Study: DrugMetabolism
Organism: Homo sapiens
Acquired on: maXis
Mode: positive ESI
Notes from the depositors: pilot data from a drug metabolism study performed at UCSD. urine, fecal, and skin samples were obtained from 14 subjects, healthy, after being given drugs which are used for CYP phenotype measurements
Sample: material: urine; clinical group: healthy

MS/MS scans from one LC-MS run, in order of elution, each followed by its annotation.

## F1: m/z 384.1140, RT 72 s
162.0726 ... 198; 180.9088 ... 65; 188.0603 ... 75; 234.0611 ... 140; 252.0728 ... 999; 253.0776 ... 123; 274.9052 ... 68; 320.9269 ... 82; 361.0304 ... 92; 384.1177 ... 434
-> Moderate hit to S-N6-succinyladenosine, O=C(O)CC(Nc1ncnc2c1ncn2C1OC(CO)C(O)C1O)C(=O)O; C14H17N5O8 as [M+H]+. The formula is firmer than the structure. Belongs to Purine nucleosides.
Assigned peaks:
  252.0728 C9H10N5O4+
  384.1177 C14H18N5O8+ (precursor)

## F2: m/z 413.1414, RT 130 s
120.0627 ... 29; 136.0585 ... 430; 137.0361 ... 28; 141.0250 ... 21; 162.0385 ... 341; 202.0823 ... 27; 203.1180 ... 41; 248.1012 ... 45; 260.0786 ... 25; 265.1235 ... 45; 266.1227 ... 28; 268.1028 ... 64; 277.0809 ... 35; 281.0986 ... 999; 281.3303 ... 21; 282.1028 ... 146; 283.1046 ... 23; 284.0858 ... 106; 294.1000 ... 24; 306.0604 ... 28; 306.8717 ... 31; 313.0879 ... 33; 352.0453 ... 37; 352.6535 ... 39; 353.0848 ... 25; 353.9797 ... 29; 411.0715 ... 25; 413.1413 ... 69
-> Level 3: C15H20N6O8 | [M+H]+ | N6-Threonylcarbamoyladenosine or isomer | CC(O)C(NC(=O)Nc1ncnc2c1ncn2C1OC(CO)C(O)C1O)C(=O)O. Class: Nucleosides, nucleotides, and analogues / Purine nucleosides.
Assigned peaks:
  162.0385 C5H8NO5+
  281.0986 C10H13N6O4+
  413.1413 C15H21N6O8+ (precursor)

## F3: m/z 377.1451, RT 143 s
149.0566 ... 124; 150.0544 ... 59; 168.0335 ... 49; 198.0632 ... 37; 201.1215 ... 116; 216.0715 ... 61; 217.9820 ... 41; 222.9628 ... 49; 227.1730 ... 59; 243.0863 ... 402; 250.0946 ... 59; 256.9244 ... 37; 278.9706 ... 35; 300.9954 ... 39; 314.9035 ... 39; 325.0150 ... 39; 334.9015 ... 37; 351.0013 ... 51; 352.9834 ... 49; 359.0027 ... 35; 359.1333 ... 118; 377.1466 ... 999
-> [M+H]+ of C17H20N4O6: Riboflavin, Cc1cc2nc3c(=O)[nH]c(=O)nc-3n(CC(O)C(O)C(O)CO)c2cc1C, or an isomer much like it. Likely class: Pteridines and derivatives.
Possible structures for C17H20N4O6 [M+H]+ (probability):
  Riboflavin, Cc1cc2nc3c(=O)[nH]c(=O)nc-3n(CC(O)C(O)C(O)CO)c2cc1C (45%)
  Cc1ccc2c(nc3c(=O)[nH]c(=O)nc-3n2CC(O)C(O)C(O)CO)c1C (5%)
  something else (50%)
Assigned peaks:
  149.0566 C4H9N2O4+
  150.0544 C8H8NO2+
  201.1215 C9H17N2O3+
  250.0946 C15H12N3O+
  359.1333 C17H19N4O5+
  377.1466 C17H21N4O6+ (precursor)

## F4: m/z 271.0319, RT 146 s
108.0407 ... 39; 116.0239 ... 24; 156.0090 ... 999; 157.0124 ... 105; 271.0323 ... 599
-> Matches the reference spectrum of sulfamethizole. Formula C9H10N4O2S2, ion [M+H]+, structure n1nc(NS(=O)(=O)c2ccc(N)cc2)sc1C. Class: Benzenoids > Benzene and substituted derivatives.

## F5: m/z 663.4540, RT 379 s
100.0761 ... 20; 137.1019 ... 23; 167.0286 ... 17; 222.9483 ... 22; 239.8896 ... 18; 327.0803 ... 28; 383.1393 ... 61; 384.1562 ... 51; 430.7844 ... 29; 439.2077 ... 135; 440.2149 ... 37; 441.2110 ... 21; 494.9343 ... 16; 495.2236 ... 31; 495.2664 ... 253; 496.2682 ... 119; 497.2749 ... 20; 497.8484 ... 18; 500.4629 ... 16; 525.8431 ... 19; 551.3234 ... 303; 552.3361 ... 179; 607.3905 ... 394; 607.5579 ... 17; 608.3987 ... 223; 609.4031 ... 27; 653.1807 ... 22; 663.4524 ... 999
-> C42H63O4P, [M+H]+: Tris(2,4-di-tert-butylphenyl)phosphate or an isomer (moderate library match). CC(C)(C)c1ccc(OP(=O)(Oc2ccc(C(C)(C)C)cc2C(C)(C)C)Oc2ccc(C(C)(C)C)cc2C(C)(C)C)c(C(C)(C)C)c1. Compound class: Organic acids and derivatives / Organic phosphoric acids and derivatives.
Assigned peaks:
  383.1393 C22H24O4P+
  495.2664 C30H40O4P+
  497.2749 C30H42O4P+
  607.3905 C38H56O4P+
  663.4524 C42H64O4P+ (precursor)
